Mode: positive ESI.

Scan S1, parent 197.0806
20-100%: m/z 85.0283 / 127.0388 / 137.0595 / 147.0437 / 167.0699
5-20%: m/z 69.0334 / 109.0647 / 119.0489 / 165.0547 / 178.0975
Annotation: Ion formula C10H13O4+; adduct and structure open. Confidence 0.97. Eluted at 1.6 min.

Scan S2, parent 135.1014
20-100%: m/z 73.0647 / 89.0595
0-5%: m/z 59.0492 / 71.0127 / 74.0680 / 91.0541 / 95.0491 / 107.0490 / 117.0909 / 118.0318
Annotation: Ion formula C6H15O3+; adduct and structure open. Class: Organooxygen compounds. Confidence 1.00. Eluted at 1.6 min.

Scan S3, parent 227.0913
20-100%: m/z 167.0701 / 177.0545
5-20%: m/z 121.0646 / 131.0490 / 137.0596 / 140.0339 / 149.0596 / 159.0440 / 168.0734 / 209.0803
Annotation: Main product ions: 177.0545 C10H9O3+, 167.0701 C9H11O3+, 159.0440 C10H7O2+, 149.0596 C9H9O2+, 137.0596 C8H9O2+, 121.0646 C8H9O+. C11H15O5+; most likely C11H14O5 as [M+H]+. No structure assigned. Confidence 0.97. Eluted at 1.7 min.

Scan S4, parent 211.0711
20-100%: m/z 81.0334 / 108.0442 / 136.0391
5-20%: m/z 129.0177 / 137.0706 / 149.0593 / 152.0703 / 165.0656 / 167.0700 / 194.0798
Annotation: Ion formula C9H11N2O4+; adduct and structure open. Class: Carboxylic acids and derivatives. Confidence 0.99. Eluted at 1.6 min.

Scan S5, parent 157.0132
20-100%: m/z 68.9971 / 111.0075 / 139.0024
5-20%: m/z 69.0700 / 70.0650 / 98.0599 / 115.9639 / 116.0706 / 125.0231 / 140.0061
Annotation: Fragments: 111.0075 C5H3O3+, 68.9971 C3HO2+. Ion formula C6H5O5+; adduct and structure open. May be an in-source fragment. Confidence 1.00. Eluted at 1.7 min.

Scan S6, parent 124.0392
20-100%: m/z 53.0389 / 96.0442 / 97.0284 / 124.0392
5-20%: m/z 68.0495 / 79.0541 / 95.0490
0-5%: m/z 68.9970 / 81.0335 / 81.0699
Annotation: Main product ions: 97.0284 C5H5O2+, 96.0442 C5H6NO+, 53.0389 C4H5+. Ion formula C6H6NO2+; adduct and structure open. Confidence 1.00. Eluted at 1.7 min.

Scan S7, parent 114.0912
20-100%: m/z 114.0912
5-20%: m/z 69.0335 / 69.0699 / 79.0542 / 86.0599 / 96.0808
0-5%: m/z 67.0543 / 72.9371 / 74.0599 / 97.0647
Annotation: Ion formula C6H12NO+; adduct and structure open. Confidence 1.00. Eluted at 1.6 min.

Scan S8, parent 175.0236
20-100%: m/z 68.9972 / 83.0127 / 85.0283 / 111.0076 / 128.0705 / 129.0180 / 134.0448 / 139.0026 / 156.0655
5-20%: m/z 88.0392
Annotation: Ion formula C6H7O6+; adduct and structure open. Confidence 0.99. Eluted at 1.7 min.

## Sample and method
Organisms in the study include: Bacteria, Fungi
Instrument: Q Exactive Plus
Study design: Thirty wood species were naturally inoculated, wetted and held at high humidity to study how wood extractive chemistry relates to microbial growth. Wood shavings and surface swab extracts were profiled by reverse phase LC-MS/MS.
Material: wood shavings extract
Extract: 50% methanol soak
Method: reverse phase LC-MS/MS, Q Exactive Plus
Project: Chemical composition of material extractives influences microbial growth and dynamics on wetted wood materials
